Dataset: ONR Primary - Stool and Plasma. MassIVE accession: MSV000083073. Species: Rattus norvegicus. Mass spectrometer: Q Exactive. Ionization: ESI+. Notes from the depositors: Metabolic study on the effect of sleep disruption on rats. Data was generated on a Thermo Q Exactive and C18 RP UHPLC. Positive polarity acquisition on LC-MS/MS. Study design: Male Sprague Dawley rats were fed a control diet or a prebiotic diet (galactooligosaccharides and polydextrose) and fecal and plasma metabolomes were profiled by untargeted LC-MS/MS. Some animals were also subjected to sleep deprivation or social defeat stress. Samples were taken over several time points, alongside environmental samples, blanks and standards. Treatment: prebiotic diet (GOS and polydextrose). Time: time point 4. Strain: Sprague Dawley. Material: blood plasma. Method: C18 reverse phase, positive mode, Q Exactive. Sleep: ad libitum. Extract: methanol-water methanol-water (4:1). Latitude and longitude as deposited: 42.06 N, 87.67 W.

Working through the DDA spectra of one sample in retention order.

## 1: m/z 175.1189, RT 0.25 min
60.056 69
70.066 100 C4H8N+
72.081 6 C4H10N+
112.087 9 C5H10N3+
116.071 67 C5H10NO2+ (*CCCC(N)C(=O)O)
130.098 25 C5H12N3O+
134.019 4
157.108 5 C6H13N4O+
158.092 22 C6H12N3O2+
175.119 78 C6H15N4O2+ precursor
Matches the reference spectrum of Arginine. Formula C6H14N4O2, ion [M+H]+, structure N=C(N)NCCCC(N)C(=O)O. Isomers are not excluded.

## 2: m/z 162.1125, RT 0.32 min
60.082 19 C3H10N+
85.029 6 C4H5O2+
102.092 7 C5H12NO+
103.039 29 C4H7O3+
162.112 100 C7H16NO3+ precursor
Ion formula C7H16NO3+; adduct and structure open.

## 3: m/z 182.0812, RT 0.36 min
91.055 7 C7H7+
119.049 23 C8H7O+
123.044 38 C7H7O2+
136.076 100 C8H10NO+
137.079 5
147.044 19 C9H7O2+
165.055 39 C9H9O3+
Putatively Tyrosine (C9H11NO3, [M+H]+): NC(Cc1ccc(O)cc1)C(=O)O Isomers are not excluded.

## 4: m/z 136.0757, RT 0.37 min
91.055 100 C7H7+
92.058 4
119.049 55 C8H7O+
136.076 61 C8H10NO+ precursor
Ion formula C8H10NO+; adduct and structure open. May be an in-source fragment.

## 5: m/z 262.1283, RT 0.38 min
60.082 13 C3H10N+
72.082 20 C4H10N+
84.081 10 C5H10N+
85.029 100 C4H5O2+
86.097 4 C5H12N+
97.029 7 C5H5O2+
102.092 5 C5H12NO+
118.086 22 C5H12NO2+
127.039 7 C6H7O3+
130.087 9 C6H12NO2+
142.939 6
145.050 23 C6H9O4+
164.920 15
198.112 12 C10H16NO3+
216.123 34
244.118 30 C11H18NO5+
262.129 25 C11H20NO6+ precursor
Fragments are those of a acylcarnitine. Mass fits CAR 4:1;O2, C11H19NO6, as [M+H]+.

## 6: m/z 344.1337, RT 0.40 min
69.034 6 C4H5O+
85.029 21 C4H5O2+
95.049 4 C6H7O+
97.029 16 C5H5O2+
107.050 16 C7H7O+
119.050 14 C8H7O+
121.066 6 C8H9O+
123.044 35 C7H7O2+
127.039 11 C6H7O3+
136.076 62 C8H10NO+
144.066 7 C6H10NO3+
147.044 26 C9H7O2+
148.075 17 C9H10NO+
160.076 13 C10H10NO+
164.921 10
165.055 100 C9H9O3+
166.058 8
178.086 36 C10H12NO2+
182.081 97 C9H12NO3+
191.041 10
194.081 4 C10H12NO3+
224.091 40
260.092 6 C14H14NO4+
262.108 5 C14H16NO4+
280.118 25
308.112 34
326.123 20
Ion C15H22NO8+, likely [M+H]+ of C15H21NO8; structure open.
Ranked candidates for C15H21NO8 [M+H]+: O=C(O)C(Cc1ccc(O)cc1)NC1OC(CO)C(O)C(O)C1O, p=0.10; N-Fructosyl tyrosine, O=C(O)C(Cc1ccc(O)cc1)NCC1(O)OC(CO)C(O)C1O, p=0.08; N-(1-deoxy-fructopyranos-1-yl)-tyrosine betaine, O=C(O)C(Cc1ccc(O)cc1)NCC1(O)OCC(O)C(O)C1O, p=0.08; O=C(O)C(Cc1ccc(O)cc1)NC1(CO)OC(CO)C(O)C1O, p=0.05; O=CC(NC(Cc1ccc(O)cc1)C(=O)O)C(O)C(O)C(O)CO (in silico), p=0.03; other, p=0.66

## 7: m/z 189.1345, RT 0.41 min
56.966 5
60.056 11
70.066 6 C4H8N+
84.081 59 C5H10N+
86.097 7 C5H12N+
123.004 4
126.055 5
126.091 8
126.102 10 C6H12N3+
130.086 36 C6H12NO2+
144.113 100 C6H14N3O+
162.091 11
172.108 26 C7H14N3O2+
189.135 100 C7H17N4O2+ precursor
Ion formula C7H17N4O2+; adduct and structure open.

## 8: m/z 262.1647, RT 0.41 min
59.050 5 C3H7O+
60.082 13 C3H10N+
72.082 21 C4H10N+
84.081 8 C5H10N+
85.029 100 C4H5O2+
97.029 4 C5H5O2+
103.039 6 C4H7O3+
118.087 18 C5H12NO2+
127.040 4 C6H7O3+
130.086 8 C6H12NO2+
136.076 5 C8H10NO+
142.939 8
144.102 4 C7H14NO2+
145.049 22 C6H9O4+
164.920 18
185.081 5 C9H13O4+
198.112 13 C10H16NO3+
216.032 5
216.123 41 C10H18NO4+
244.118 29
262.165 79 C12H24NO5+ precursor
acylcarnitine; CAR 5:0;O; C12H23NO5; [M+H]+. Only the carbons, unsaturation and extra oxygens of the chain are known.

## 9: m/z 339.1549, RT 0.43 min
160.076 100 C10H10NO+
161.079 5
172.076 5 C11H10NO+
174.076 6 C7H12NO4+
201.102 11 C12H13N2O+
202.087 6 C12H12NO2+
292.117 7
304.117 10
321.144 11
322.125 4
339.155 6 C16H23N2O6+ precursor
Ion C16H23N2O6+, likely [M+H]+ of C16H22N2O6; structure open.
Ranked candidates for C16H22N2O6 [M+H]+: Oc1ccc2[nH]cc(CCNCC3(O)OCC(O)C(O)C3O)c2c1, p=0.11; OCC1OC(O)C(NCCc2c[nH]c3ccc(O)cc23)C(O)C1O (in silico), p=0.04; OCC1OC(NCCc2c[nH]c3ccc(O)cc23)C(O)C(O)C1O (in silico), p=0.04; other, p=0.81

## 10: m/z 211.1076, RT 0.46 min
70.066 24 C4H8N+
74.924 4
86.061 12 C4H8NO+
90.056 7 C3H8NO2+
109.076 8 C6H9N2+
114.055 7 C5H8NO2+
131.975 5
151.086 7 C8H11N2O+
193.097 8 C10H13N2O2+
211.108 100 C10H15N2O3+ precursor
Ion formula C10H15N2O3+; adduct and structure open. Class: Carboxylic acids and derivatives.

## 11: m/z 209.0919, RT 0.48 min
74.024 23 C2H4NO2+
88.040 5 C3H6NO2+
94.066 100 C6H8N+ (*c1ccccc1N)
99.008 13 C4H3O3+
104.050 5 C7H6N+
118.066 11 C8H8N+
120.045 18 C7H6NO+ (*C(=O)c1ccccc1N)
136.076 38 C8H10NO+ (*CC(=O)c1ccccc1N)
146.060 57 C9H8NO+
150.055 28 C8H8NO2+
163.087 15 C9H11N2O+
164.071 8 C9H10NO2+
174.055 27 C10H8NO2+
192.065 51 C10H10NO3+
193.069 4
209.092 5 C10H13N2O3+ precursor
Kynurenine, C10H12N2O3, [M+H]+, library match (level 2). SMILES c1(N)ccccc1C(=O)CC(N)C(=O)O

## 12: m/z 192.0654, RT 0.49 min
94.066 26 C6H8N+
99.008 14 C4H3O3+
104.050 14 C7H6N+
132.045 12 C8H6NO+
136.076 5 C8H10NO+
146.060 100 C9H8NO+
147.063 5
150.055 32 C8H8NO2+
162.055 8 C9H8NO2+
164.070 4 C9H10NO2+
174.055 41 C10H8NO2+
192.065 13 C10H10NO3+ precursor
Ion formula C10H10NO3+; adduct and structure open.
